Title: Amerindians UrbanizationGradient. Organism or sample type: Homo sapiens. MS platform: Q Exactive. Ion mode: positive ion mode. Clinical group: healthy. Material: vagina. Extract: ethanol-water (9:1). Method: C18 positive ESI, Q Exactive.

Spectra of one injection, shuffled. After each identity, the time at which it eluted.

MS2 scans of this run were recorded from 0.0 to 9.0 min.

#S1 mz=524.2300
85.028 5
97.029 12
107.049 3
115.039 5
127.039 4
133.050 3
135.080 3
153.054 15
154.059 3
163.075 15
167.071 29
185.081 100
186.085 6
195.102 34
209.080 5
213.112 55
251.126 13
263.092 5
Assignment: Ion C22H38NO13+, likely [M+NH4]+ of C22H34O13; structure open. Confidence 0.96. Elutes at 1.7 min.
Peaks: m/z 85.028 C4H5O2+; m/z 97.029 C5H5O2+; m/z 115.039 C5H7O3+; m/z 127.039 C6H7O3+; m/z 153.054 C8H9O3+; m/z 163.075 C10H11O2+; m/z 167.071 C9H11O3+; m/z 185.081 C9H13O4+; m/z 195.102 C11H15O3+; m/z 209.080 C11H13O4+; m/z 213.112 C11H17O4+; m/z 263.092 C14H15O5+

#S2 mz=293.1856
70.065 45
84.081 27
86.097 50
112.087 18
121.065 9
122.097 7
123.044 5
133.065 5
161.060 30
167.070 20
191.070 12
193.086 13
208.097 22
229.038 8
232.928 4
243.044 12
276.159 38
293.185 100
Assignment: Ion formula C16H25N2O3+; adduct and structure open. Confidence 0.93. Elutes at 1.1 min.
Peaks: m/z 70.065 C4H8N+; m/z 84.081 C5H10N+; m/z 86.097 C5H12N+; m/z 121.065 C8H9O+ (C8H16N2O2 lost); m/z 122.097 C8H12N+ (C8H13NO3 lost); m/z 123.044 C7H7O2+ (C9H18N2O lost); m/z 133.065 C9H9O+ (C7H16N2O2 lost); m/z 161.060 C10H9O2+ (C6H16N2O lost); m/z 167.070 C9H11O3+ (C7H14N2 lost); m/z 191.070 C11H11O3+ (C5H14N2 lost); m/z 193.086 C11H13O3+ (C5H12N2 lost); m/z 208.097 C11H14NO3+ (C5H11N lost); m/z 276.159 C16H22NO3+ (NH3 lost); m/z 293.185 precursor

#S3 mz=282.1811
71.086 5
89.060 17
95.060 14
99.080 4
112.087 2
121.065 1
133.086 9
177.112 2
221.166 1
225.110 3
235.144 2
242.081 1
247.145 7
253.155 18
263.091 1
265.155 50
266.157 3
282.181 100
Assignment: Ion formula C14H24N3O3+; adduct and structure open. Confidence 0.97. Elutes at 1.6 min.
Peaks: m/z 71.086 C5H11+; m/z 95.060 C5H7N2+ (C9H17NO3 lost); m/z 99.080 C6H11O+ (C8H13N3O2 lost); m/z 112.087 C5H10N3+ (C9H14O3 lost); m/z 247.145 C14H19N2O2+ (H2O + NH3 lost); m/z 253.155 C13H21N2O3+ (CH3N lost); m/z 265.155 C14H21N2O3+ (NH3 lost); m/z 282.181 precursor
Chance of each structure for C14H23N3O3 [M+H]+: 0.12 O=C(O)CCCCCCCC(=O)NCCc1cnc[nH]1 (in silico); 0.06 3-(1H-imidazol-5-yl)-2-(octanoylamino)propanoic acid, CCCCCCCC(=O)NC(Cc1cnc[nH]1)C(=O)O; 0.05 His-C8:0, CCCCCCCC(=O)NC(Cc1ncc[nH]1)C(=O)O; 0.77 something else

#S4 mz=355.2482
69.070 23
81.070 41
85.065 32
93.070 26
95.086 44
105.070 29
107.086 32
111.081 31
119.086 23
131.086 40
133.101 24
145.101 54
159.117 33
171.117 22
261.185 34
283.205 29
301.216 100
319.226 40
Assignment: Ion formula C20H35O5+; adduct and structure open. Confidence 1.00. Elutes at 2.8 min.
Peaks: m/z 69.070 C5H9+; m/z 81.070 C6H9+; m/z 85.065 C5H9O+; m/z 93.070 C7H9+; m/z 95.086 C7H11+; m/z 105.070 C8H9+; m/z 107.086 C8H11+; m/z 111.081 C7H11O+; m/z 119.086 C9H11+; m/z 131.086 C10H11+; m/z 145.101 C11H13+; m/z 159.117 C12H15+ (C8H20O5 lost); m/z 171.117 C13H15+ (C7H20O5 lost); m/z 261.185 C17H25O2+ (C3H10O3 lost); m/z 283.205 C20H27O+ (H8O4 lost); m/z 301.216 C20H29O2+ (3 H2O lost); m/z 319.226 C20H31O3+ (2 H2O lost)
Chance of each structure for C20H34O5 [M+H]+: 0.06 CC1CCC2(CO)C(C(=O)O)=CCCC2C1(C)CCC(CO)CCO; 0.05 dinoprost, CCCCCC(O)C=CC1C(O)CC(O)C1CC=CCCCC(=O)O; 0.89 something else

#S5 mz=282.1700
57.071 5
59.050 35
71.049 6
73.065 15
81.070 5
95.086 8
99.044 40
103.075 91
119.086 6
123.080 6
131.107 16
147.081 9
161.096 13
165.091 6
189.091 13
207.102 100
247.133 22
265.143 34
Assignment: Ion C15H24NO4+, likely [M+NH4]+ of C15H20O4; structure open. Confidence 0.99. Elutes at 3.9 min.
Peaks: m/z 57.071 C4H9+; m/z 59.050 C3H7O+; m/z 71.049 C4H7O+; m/z 73.065 C4H9O+; m/z 81.070 C6H9+; m/z 95.086 C7H11+ (C8H13NO4 lost); m/z 99.044 C5H7O2+ (C10H17NO2 lost); m/z 103.075 C5H11O2+ (C10H13NO2 lost); m/z 119.086 C9H11+ (C6H13NO4 lost); m/z 131.107 C7H15O2+ (C8H9NO2 lost); m/z 147.081 C10H11O+ (C5H13NO3 lost); m/z 161.096 C11H13O+ (C4H11NO3 lost); m/z 165.091 C10H13O2+ (C5H11NO2 lost); m/z 189.091 C12H13O2+ (C3H11NO2 lost); m/z 207.102 C12H15O3+ (C3H9NO lost); m/z 247.133 C15H19O3+ (H2O + NH3 lost); m/z 265.143 C15H21O4+ (NH3 lost)

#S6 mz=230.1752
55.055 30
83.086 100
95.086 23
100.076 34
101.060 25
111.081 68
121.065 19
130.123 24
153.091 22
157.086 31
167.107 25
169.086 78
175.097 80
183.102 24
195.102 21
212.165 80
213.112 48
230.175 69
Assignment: Ion formula C12H24NO3+; adduct and structure open. Confidence 1.00. Elutes at 2.2 min.
Peaks: m/z 55.055 C4H7+ (C8H17NO3 lost); m/z 83.086 C6H11+ (C6H13NO3 lost); m/z 95.086 C7H11+ (C5H13NO3 lost); m/z 100.076 C5H10NO+ (C7H14O2 lost); m/z 101.060 C5H9O2+ (C7H15NO lost); m/z 111.081 C7H11O+ (C5H13NO2 lost); m/z 121.065 C8H9O+ (C4H15NO2 lost); m/z 130.123 C7H16NO+ (C5H8O2 lost); m/z 153.091 C9H13O2+ (C3H11NO lost); m/z 157.086 C8H13O3+ (C4H11N lost); m/z 167.107 C10H15O2+ (C2H9NO lost); m/z 212.165 C12H22NO2+ (H2O lost); m/z 230.175 precursor

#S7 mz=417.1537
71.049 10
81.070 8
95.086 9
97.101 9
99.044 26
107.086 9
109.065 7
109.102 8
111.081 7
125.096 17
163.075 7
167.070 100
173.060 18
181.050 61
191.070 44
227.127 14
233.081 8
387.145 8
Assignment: Ion formula C22H25O8+; adduct and structure open. Confidence 0.96. Elutes at 3.6 min.
Peaks: m/z 71.049 C4H7O+; m/z 81.070 C6H9+; m/z 95.086 C7H11+; m/z 97.101 C7H13+; m/z 99.044 C5H7O2+; m/z 107.086 C8H11+; m/z 109.065 C7H9O+; m/z 109.102 C8H13+; m/z 111.081 C7H11O+; m/z 163.075 C10H11O2+; m/z 167.070 C9H11O3+; m/z 173.060 C11H9O2+; m/z 181.050 C9H9O4+; m/z 191.070 C11H11O3+; m/z 227.127 C12H19O4+ (C10H6O4 lost); m/z 233.081 C13H13O4+ (C9H12O4 lost); m/z 387.145 C21H23O7+ (CH2O lost)

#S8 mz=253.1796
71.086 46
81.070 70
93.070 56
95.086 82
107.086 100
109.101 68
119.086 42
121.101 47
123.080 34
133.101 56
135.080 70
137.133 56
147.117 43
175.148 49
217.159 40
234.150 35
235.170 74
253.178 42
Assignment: Level 3: related to the [M+H]+ ion of b-Caryophyllene oxide, C=C1CCC2OC2(C)CCC2C1CC2(C)C, with +O2 (+31.9898 Da). Likely C15H24O3, observed as [M+H]+. The scaffold is a hypothesis. Elutes at 3.9 min.
Peaks: m/z 81.070 C6H9+ (C9H16O3 lost); m/z 93.070 C7H9+ (C8H16O3 lost); m/z 95.086 C7H11+ (C8H14O3 lost); m/z 107.086 C8H11+ (C7H14O3 lost); m/z 109.101 C8H13+ (C7H12O3 lost); m/z 119.086 C9H11+ (C6H14O3 lost); m/z 137.133 C10H17+ (C5H8O3 lost); m/z 147.117 C11H15+ (C4H10O3 lost); m/z 175.148 C13H19+ (C2H6O3 lost); m/z 235.170 C15H23O2+ (H2O lost); m/z 253.178 precursor

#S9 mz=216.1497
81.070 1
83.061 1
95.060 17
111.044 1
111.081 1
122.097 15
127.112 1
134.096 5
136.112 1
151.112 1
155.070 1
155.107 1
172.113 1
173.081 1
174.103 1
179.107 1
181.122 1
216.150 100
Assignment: Ion C13H18N3+, likely [M+H]+ of C13H17N3; structure open. Confidence 0.93. Elutes at 2.4 min.
Peaks: m/z 81.070 C6H9+ (C7H9N3 lost); m/z 95.060 C5H7N2+ (C8H11N lost); m/z 122.097 C8H12N+ (C5H6N2 lost); m/z 134.096 C9H12N+ (C4H6N2 lost); m/z 172.113 C12H14N+ (CH4N2 lost); m/z 174.103 C10H12N3+ (C3H6 lost); m/z 216.150 precursor

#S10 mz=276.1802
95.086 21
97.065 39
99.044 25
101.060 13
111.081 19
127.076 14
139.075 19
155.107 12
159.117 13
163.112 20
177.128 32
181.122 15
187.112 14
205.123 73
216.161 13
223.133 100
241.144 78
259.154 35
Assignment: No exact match. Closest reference: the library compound, NC(CCCCCC(=O)O)CCCCC(=O)O ([M+H]+ 246.1700), shifted by +30.0106 (+CH2O). Formula C13H25NO5, [M+H]+. The formula is firmer than the structure. Elutes at 2.1 min.
Peaks: m/z 95.086 C7H11+ (C6H15NO5 lost); m/z 97.065 C6H9O+ (C7H17NO4 lost); m/z 101.060 C5H9O2+ (C8H17NO3 lost); m/z 111.081 C7H11O+ (C6H15NO4 lost); m/z 127.076 C7H11O2+ (C6H15NO3 lost); m/z 139.075 C8H11O2+ (C5H15NO3 lost); m/z 163.112 C11H15O+ (C2H11NO4 lost); m/z 177.128 C12H17O+ (CH9NO4 lost); m/z 181.122 C11H17O2+ (C2H9NO3 lost); m/z 187.112 C13H15O+ (H11NO4 lost); m/z 205.123 C13H17O2+ (H9NO3 lost); m/z 223.133 C13H19O3+ (2 H2O + NH3 lost); m/z 241.144 C13H21O4+ (H2O + NH3 lost); m/z 259.154 C13H23O5+ (NH3 lost)

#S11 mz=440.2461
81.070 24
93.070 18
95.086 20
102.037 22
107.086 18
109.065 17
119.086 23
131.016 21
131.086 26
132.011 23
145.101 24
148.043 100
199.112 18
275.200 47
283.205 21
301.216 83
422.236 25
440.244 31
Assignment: Ion formula C23H38NO5S+; adduct and structure open. Confidence 0.99. Elutes at 3.5 min.
Peaks: m/z 81.070 C6H9+; m/z 93.070 C7H9+; m/z 95.086 C7H11+; m/z 102.037 C4H8NS+; m/z 107.086 C8H11+; m/z 109.065 C7H9O+; m/z 119.086 C9H11+; m/z 131.016 C5H7O2S+; m/z 131.086 C10H11+; m/z 132.011 C4H6NO2S+; m/z 145.101 C11H13+; m/z 148.043 C5H10NO2S+; m/z 199.112 C14H15O+; m/z 275.200 C18H27O2+ (C5H11NO3S lost); m/z 283.205 C20H27O+ (C3H11NO4S lost); m/z 301.216 C20H29O2+ (C3H9NO3S lost); m/z 422.236 C23H36NO4S+ (H2O lost); m/z 440.244 precursor

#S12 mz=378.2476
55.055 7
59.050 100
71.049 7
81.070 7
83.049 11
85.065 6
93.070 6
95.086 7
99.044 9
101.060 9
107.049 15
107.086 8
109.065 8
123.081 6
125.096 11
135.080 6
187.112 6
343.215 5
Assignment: Ion C18H36NO7+, likely [M+NH4]+ of C18H32O7; structure open. Confidence 0.97. Elutes at 3.2 min.
Peaks: m/z 55.055 C4H7+; m/z 59.050 C3H7O+; m/z 71.049 C4H7O+; m/z 81.070 C6H9+; m/z 83.049 C5H7O+; m/z 85.065 C5H9O+; m/z 93.070 C7H9+; m/z 95.086 C7H11+; m/z 99.044 C5H7O2+; m/z 101.060 C5H9O2+; m/z 107.049 C7H7O+; m/z 107.086 C8H11+; m/z 109.065 C7H9O+; m/z 135.080 C9H11O+; m/z 187.112 C13H15O+ (C5H21NO6 lost)

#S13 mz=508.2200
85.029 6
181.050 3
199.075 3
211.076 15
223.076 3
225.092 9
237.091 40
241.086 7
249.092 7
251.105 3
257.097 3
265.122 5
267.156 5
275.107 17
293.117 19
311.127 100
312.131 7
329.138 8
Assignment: Ion C25H34NO10+, likely [M+NH4]+ of C25H30O10; structure open. Class: Diarylheptanoids. Confidence 0.99. Elutes at 2.5 min.
Peaks: m/z 85.029 C4H5O2+; m/z 211.076 C14H11O2+; m/z 225.092 C15H13O2+; m/z 237.091 C16H13O2+; m/z 241.086 C15H13O3+; m/z 249.092 C17H13O2+; m/z 265.122 C18H17O2+; m/z 275.107 C19H15O2+; m/z 311.127 C19H19O4+ (C6H15NO6 lost); m/z 329.138 C19H21O5+ (C6H13NO5 lost)

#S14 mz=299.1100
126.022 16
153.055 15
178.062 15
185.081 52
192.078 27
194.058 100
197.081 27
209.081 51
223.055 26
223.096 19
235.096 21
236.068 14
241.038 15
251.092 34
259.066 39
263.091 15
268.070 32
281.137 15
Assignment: Ion formula C14H19O7+; adduct and structure open. Confidence 0.98. Elutes at 1.8 min.
Peaks: m/z 153.055 C8H9O3+ (C6H10O4 lost); m/z 178.062 C10H10O3+•; m/z 185.081 C9H13O4+ (C5H6O3 lost); m/z 192.078 C11H12O3+•; m/z 194.058 C10H10O4+•; m/z 197.081 C10H13O4+ (C4H6O3 lost); m/z 209.081 C11H13O4+ (C3H6O3 lost); m/z 223.096 C12H15O4+ (C2H4O3 lost); m/z 235.096 C13H15O4+ (CH2O2 + H2O lost); m/z 236.068 C12H12O5+•; m/z 251.092 C13H15O5+ (CH4O2 lost); m/z 263.091 C14H15O5+ (2 H2O lost)

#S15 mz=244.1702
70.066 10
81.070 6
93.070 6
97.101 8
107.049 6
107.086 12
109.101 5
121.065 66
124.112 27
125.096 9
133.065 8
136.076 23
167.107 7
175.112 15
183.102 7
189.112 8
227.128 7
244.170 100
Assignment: Ion formula C16H22NO+; adduct and structure open. Confidence 1.00. Elutes at 2.7 min.
Peaks: m/z 70.066 C4H8N+ (C12H14O lost); m/z 81.070 C6H9+ (C10H13NO lost); m/z 93.070 C7H9+ (C9H13NO lost); m/z 97.101 C7H13+ (C9H9NO lost); m/z 107.049 C7H7O+ (C9H15N lost); m/z 107.086 C8H11+ (C8H11NO lost); m/z 109.101 C8H13+ (C8H9NO lost); m/z 121.065 C8H9O+ (C8H13N lost); m/z 124.112 C8H14N+ (C8H8O lost); m/z 133.065 C9H9O+ (C7H13N lost); m/z 136.076 C8H10NO+ (C8H12 lost); m/z 175.112 C12H15O+ (C4H7N lost); m/z 244.170 precursor

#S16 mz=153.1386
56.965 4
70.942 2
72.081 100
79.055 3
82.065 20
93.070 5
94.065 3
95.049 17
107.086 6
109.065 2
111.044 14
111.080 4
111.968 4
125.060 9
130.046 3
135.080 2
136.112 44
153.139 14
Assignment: Ion formula C9H17N2+; adduct and structure open. Confidence 1.00. Elutes at 1.4 min.
Peaks: m/z 72.081 C4H10N+ (C5H7N lost); m/z 82.065 C5H8N+ (C4H9N lost); m/z 93.070 C7H9+ (C2H8N2 lost); m/z 107.086 C8H11+ (CH6N2 lost); m/z 136.112 C9H14N+ (NH3 lost); m/z 153.139 precursor

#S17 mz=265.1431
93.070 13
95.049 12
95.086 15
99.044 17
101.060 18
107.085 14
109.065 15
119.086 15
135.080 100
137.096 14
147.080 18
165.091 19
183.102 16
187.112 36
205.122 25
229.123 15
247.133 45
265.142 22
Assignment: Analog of Rupestonic acid (C=C(C(=O)O)C1CCC(C)C2CC(=O)C(C)=C2C1); mass difference +15.9949, +O. Formula C15H20O4, [M+H]+. The formula is firmer than the structure. Elutes at 4.4 min.
Peaks: m/z 93.070 C7H9+ (C8H12O4 lost); m/z 95.049 C6H7O+ (C9H14O3 lost); m/z 95.086 C7H11+ (C8H10O4 lost); m/z 99.044 C5H7O2+ (C10H14O2 lost); m/z 107.085 C8H11+ (C7H10O4 lost); m/z 109.065 C7H9O+ (C8H12O3 lost); m/z 119.086 C9H11+ (C6H10O4 lost); m/z 135.080 C9H11O+ (C6H10O3 lost); m/z 147.080 C10H11O+ (C5H10O3 lost); m/z 187.112 C13H15O+ (C2H6O3 lost); m/z 205.122 C13H17O2+ (C2H4O2 lost); m/z 229.123 C15H17O2+ (2 H2O lost); m/z 247.133 C15H19O3+ (H2O lost); m/z 265.142 precursor

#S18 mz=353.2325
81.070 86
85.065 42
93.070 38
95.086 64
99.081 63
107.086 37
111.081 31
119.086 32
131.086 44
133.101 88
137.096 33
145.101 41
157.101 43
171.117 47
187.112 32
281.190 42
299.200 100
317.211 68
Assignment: Ion C20H33O5+, likely [M+H]+ of C20H32O5; structure open. Confidence 0.84. Elutes at 2.6 min.
Peaks: m/z 81.070 C6H9+; m/z 85.065 C5H9O+; m/z 93.070 C7H9+; m/z 95.086 C7H11+; m/z 99.081 C6H11O+; m/z 107.086 C8H11+; m/z 111.081 C7H11O+; m/z 119.086 C9H11+; m/z 131.086 C10H11+; m/z 137.096 C9H13O+; m/z 145.101 C11H13+; m/z 157.101 C12H13+ (C8H20O5 lost); m/z 171.117 C13H15+ (C7H18O5 lost); m/z 187.112 C13H15O+ (C7H18O4 lost); m/z 281.190 C20H25O+ (H8O4 lost); m/z 299.200 C20H27O2+ (3 H2O lost); m/z 317.211 C20H29O3+ (2 H2O lost)

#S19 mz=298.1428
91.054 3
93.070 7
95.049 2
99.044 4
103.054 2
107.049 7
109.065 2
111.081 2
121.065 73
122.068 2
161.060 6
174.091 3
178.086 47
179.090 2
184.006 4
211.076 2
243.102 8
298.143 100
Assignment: Ion formula C18H20NO3+; adduct and structure open. Confidence 0.99. Elutes at 2.4 min.
Peaks: m/z 93.070 C7H9+; m/z 99.044 C5H7O2+ (C13H13NO lost); m/z 107.049 C7H7O+ (C11H13NO2 lost); m/z 121.065 C8H9O+ (C10H11NO2 lost); m/z 161.060 C10H9O2+ (C8H11NO lost); m/z 174.091 C11H12NO+ (C7H8O2 lost); m/z 178.086 C10H12NO2+ (C8H8O lost); m/z 243.102 C15H15O3+ (C3H5N lost); m/z 298.143 precursor

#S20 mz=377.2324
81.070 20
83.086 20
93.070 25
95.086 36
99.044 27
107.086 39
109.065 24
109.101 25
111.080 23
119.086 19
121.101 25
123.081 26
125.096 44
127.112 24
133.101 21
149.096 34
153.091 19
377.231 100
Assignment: Ion formula probably C22H33O5+. Confidence 0.84. Elutes at 3.8 min.
Peaks: m/z 81.070 C6H9+; m/z 83.086 C6H11+; m/z 93.070 C7H9+; m/z 95.086 C7H11+; m/z 99.044 C5H7O2+; m/z 107.086 C8H11+; m/z 109.065 C7H9O+; m/z 109.101 C8H13+; m/z 111.080 C7H11O+; m/z 119.086 C9H11+; m/z 127.112 C8H15O+; m/z 149.096 C10H13O+; m/z 153.091 C9H13O2+; m/z 377.231 precursor

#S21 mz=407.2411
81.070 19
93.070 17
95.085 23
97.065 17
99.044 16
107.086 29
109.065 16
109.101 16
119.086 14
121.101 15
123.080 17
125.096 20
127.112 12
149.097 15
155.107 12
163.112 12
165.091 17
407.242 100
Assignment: Formula only (level 4): C21H36O6, [M+Na]+. Elutes at 4.3 min.
Peaks: m/z 81.070 C6H9+; m/z 93.070 C7H9+; m/z 95.085 C7H11+; m/z 97.065 C6H9O+; m/z 99.044 C5H7O2+; m/z 107.086 C8H11+; m/z 109.065 C7H9O+; m/z 109.101 C8H13+; m/z 119.086 C9H11+; m/z 127.112 C8H15O+; m/z 149.097 C10H13O+; m/z 155.107 C9H15O2+; m/z 163.112 C11H15O+; m/z 165.091 C10H13O2+; m/z 407.242 precursor

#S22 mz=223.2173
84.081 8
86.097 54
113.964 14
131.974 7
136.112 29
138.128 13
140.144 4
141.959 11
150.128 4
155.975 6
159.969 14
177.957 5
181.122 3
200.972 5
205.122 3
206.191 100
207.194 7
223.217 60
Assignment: Ion C14H27N2+, likely [M+H]+ of C14H26N2; structure open. Confidence 0.96. Elutes at 3.9 min.
Peaks: m/z 84.081 C5H10N+ (C9H17N lost); m/z 86.097 C5H12N+ (C9H15N lost); m/z 136.112 C9H14N+ (C5H13N lost); m/z 138.128 C9H16N+ (C5H11N lost); m/z 140.144 C9H18N+ (C5H9N lost); m/z 150.128 C10H16N+ (C4H11N lost); m/z 206.191 C14H24N+ (NH3 lost); m/z 223.217 precursor

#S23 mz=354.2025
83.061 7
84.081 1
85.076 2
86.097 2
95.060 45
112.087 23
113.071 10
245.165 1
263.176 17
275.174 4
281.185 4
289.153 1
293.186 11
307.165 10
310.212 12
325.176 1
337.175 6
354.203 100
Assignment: Ion formula probably C17H28N3O5+. Confidence 0.72. Elutes at 1.6 min.
Peaks: m/z 83.061 C4H7N2+; m/z 85.076 C4H9N2+; m/z 86.097 C5H12N+; m/z 95.060 C5H7N2+; m/z 112.087 C5H10N3+; m/z 113.071 C5H9N2O+; m/z 263.176 C15H23N2O2+ (C2H5NO3 lost); m/z 275.174 C16H23N2O2+ (CH5NO3 lost); m/z 281.185 C15H25N2O3+ (C2H3NO2 lost); m/z 293.186 C16H25N2O3+ (CH3NO2 lost); m/z 307.165 C16H23N2O4+ (CH5NO lost); m/z 310.212 C16H28N3O3+ (CO2 lost); m/z 337.175 C17H25N2O5+ (NH3 lost); m/z 354.203 precursor

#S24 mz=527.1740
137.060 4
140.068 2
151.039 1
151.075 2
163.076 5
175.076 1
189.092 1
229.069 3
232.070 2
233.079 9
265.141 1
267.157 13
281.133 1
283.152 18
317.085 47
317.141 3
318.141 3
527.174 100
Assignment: Ion C22H32NaO13+, likely [M+Na]+ of C22H32O13; structure open. Confidence 0.97. Elutes at 2.2 min.
Peaks: m/z 137.060 C8H9O2+; m/z 163.076 C10H11O2+; m/z 233.079 C11H14NaO4+; m/z 267.157 C13H24NaO4+; m/z 283.152 C13H24NaO5+; m/z 317.085 C11H18NaO9+; m/z 317.141 C18H21O5+; m/z 527.174 precursor

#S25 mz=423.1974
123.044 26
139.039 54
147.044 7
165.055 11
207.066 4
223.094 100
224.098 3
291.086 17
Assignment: Ion formula C20H32NaO8+; adduct and structure open. Confidence 0.95. Elutes at 1.5 min.
Peaks: m/z 123.044 C7H7O2+; m/z 139.039 C7H7O3+; m/z 147.044 C9H7O2+; m/z 165.055 C9H9O3+; m/z 223.094 C10H16NaO4+; m/z 291.086 C13H16NaO6+ (C7H16O2 lost)
